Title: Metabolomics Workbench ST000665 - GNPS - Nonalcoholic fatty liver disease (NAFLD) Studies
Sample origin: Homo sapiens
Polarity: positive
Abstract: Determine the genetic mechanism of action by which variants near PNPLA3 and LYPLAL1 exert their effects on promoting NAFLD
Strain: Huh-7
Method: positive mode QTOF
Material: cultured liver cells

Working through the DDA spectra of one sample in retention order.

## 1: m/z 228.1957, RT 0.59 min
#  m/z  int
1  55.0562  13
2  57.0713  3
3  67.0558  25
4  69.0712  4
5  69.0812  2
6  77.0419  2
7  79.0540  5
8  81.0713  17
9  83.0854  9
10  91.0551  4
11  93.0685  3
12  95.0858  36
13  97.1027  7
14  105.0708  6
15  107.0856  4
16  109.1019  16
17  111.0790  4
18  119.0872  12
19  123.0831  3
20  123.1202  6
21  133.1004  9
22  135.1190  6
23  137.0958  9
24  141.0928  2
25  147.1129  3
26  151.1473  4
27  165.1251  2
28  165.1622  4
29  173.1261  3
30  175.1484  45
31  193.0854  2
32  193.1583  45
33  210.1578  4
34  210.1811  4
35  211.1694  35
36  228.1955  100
Composition C13H26NO2+; not identified further. Likely class: Fatty Acyls. Estimated probability 1.00.
Fragment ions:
  228.1955 = precursor
  211.1694 = C13H23O2+ (NH3 lost)
  193.1583 = C13H21O+ (H2O + NH3 lost)
  175.1484 = C13H19+ (2 H2O + NH3 lost)
  151.1473 = C11H19+ (C2H7NO2 lost)
  133.1004 = C10H13+ (C3H13NO2 lost)
  109.1019 = C8H13+
  107.0856 = C8H11+
  105.0708 = C8H9+
  95.0858 = C7H11+
  91.0551 = C7H7+
  83.0854 = C6H11+
  79.0540 = C6H7+

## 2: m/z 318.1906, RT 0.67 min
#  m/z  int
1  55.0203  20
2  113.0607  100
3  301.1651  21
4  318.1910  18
The ion is best explained as C15H28NO6+.
Fragment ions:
  318.1910 = precursor
  301.1651 = C15H25O6+ (NH3 lost)
  113.0607 = C6H9O2+

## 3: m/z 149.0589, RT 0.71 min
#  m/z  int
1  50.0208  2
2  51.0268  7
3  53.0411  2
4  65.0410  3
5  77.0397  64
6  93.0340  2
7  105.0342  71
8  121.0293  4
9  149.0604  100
Composition C9H9O2+; not identified further. Estimated probability 1.00.
Possible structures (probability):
  2-Hydroxyethyl benzoate, O=C(OCCO)c1ccccc1 as [M+H-H2O]+ 0.39
  2-phenyl-1,3-dioxolan-2-ol, OC1(c2ccccc2)OCCO1 as [M+H-H2O]+ 0.06
  Vinyl benzoate, C=COC(=O)c1ccccc1 as [M+H]+ 0.06
  Cinnamic acid, O=C(O)C=Cc1ccccc1 as [M+H]+ 0.04
  something else 0.45
Fragment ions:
  149.0604 = precursor
  121.0293 = C7H5O2+ (C2H4 lost)
  105.0342 = C7H5O+ (C2H4O lost)
  77.0397 = C6H5+ (C3H4O2 lost)

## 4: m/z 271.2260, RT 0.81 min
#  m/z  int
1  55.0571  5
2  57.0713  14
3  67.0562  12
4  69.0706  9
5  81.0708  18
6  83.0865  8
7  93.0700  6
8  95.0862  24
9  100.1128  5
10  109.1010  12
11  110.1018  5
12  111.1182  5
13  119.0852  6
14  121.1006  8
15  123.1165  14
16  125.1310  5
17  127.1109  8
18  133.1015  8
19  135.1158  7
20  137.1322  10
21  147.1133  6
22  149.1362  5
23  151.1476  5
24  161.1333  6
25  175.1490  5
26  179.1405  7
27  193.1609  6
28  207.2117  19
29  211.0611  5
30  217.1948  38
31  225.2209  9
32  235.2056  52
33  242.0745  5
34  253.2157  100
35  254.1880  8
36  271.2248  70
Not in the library, but it fragments like FA 18:2;O offset by -26.0157 = -C2H2. Likely C16H30O3, observed as [M+H]+. The link is tentative.
Fragment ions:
  271.2248 = precursor
  253.2157 = C16H29O2+ (H2O lost)
  235.2056 = C16H27O+ (2 H2O lost)
  225.2209 = C15H29O+ (CH2O2 lost)
  217.1948 = C16H25+ (3 H2O lost)
  207.2117 = C15H27+ (CH2O2 + H2O lost)
  175.1490 = C13H19+ (C3H12O3 lost)
  151.1476 = C11H19+
  137.1322 = C10H17+
  133.1015 = C10H13+
  127.1109 = C8H15O+
  123.1165 = C9H15+
  121.1006 = C9H13+
  119.0852 = C9H11+
  109.1010 = C8H13+
  95.0862 = C7H11+
  93.0700 = C7H9+
  83.0865 = C6H11+
  81.0708 = C6H9+
  69.0706 = C5H9+

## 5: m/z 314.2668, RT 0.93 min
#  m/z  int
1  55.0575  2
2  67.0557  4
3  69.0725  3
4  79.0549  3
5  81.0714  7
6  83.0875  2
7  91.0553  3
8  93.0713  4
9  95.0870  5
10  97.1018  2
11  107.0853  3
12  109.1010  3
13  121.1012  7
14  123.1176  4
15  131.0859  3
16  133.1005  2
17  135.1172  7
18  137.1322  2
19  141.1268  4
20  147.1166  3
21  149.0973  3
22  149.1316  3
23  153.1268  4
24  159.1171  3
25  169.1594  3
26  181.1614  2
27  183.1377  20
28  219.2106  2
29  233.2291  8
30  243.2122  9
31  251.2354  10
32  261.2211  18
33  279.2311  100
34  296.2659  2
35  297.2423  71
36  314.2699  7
Likely formula C18H32O3 ([M+NH4]+, ion C18H36NO3+). Estimated probability 0.82.
Fragment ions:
  314.2699 = precursor
  297.2423 = C18H33O3+ (NH3 lost)
  279.2311 = C18H31O2+ (H2O + NH3 lost)
  261.2211 = C18H29O+ (2 H2O + NH3 lost)
  243.2122 = C18H27+ (H9NO3 lost)
  183.1377 = C11H19O2+
  153.1268 = C10H17O+
  135.1172 = C10H15+
  121.1012 = C9H13+

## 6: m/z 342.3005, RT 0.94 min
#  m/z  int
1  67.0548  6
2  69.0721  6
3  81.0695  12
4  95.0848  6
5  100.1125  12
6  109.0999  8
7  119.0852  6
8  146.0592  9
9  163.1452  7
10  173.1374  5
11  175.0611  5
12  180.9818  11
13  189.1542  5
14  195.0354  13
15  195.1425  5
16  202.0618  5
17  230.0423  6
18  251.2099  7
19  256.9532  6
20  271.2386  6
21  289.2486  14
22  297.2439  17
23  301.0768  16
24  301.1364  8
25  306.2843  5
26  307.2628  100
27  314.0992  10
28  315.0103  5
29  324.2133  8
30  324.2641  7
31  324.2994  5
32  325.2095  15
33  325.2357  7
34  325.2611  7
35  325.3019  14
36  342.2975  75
Composition C20H40NO3+; not identified further. Estimated probability 0.91.
Fragment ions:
  342.2975 = precursor
  307.2628 = C20H35O2+ (H2O + NH3 lost)
  297.2439 = C18H33O3+ (C2H7N lost)
  119.0852 = C9H11+
  100.1125 = C6H14N+
  95.0848 = C7H11+
  81.0695 = C6H9+
  67.0548 = C5H7+

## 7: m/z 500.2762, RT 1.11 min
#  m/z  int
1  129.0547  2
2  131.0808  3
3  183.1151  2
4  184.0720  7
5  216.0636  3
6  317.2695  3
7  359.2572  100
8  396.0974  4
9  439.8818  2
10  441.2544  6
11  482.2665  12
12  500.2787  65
Composition C25H43NO7P+; not identified further. Likely class: Glycerophospholipids. Estimated probability 0.96.
Fragment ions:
  500.2787 = precursor
  482.2665 = C25H41NO6P+ (H2O lost)
  359.2572 = C23H35O3+

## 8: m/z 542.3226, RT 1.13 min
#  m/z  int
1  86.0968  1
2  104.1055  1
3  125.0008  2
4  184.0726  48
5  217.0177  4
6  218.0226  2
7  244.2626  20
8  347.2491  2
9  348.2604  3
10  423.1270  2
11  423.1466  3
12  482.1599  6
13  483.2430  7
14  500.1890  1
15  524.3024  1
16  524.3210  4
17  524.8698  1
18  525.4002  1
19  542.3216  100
Likely formula C28H48NO7P ([M+H]+, ion C28H49NO7P+). Likely class: Glycerophospholipids. Estimated probability 0.90.
Fragment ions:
  542.3216 = precursor
  244.2626 = C15H34NO+
  184.0726 = C5H15NO4P+
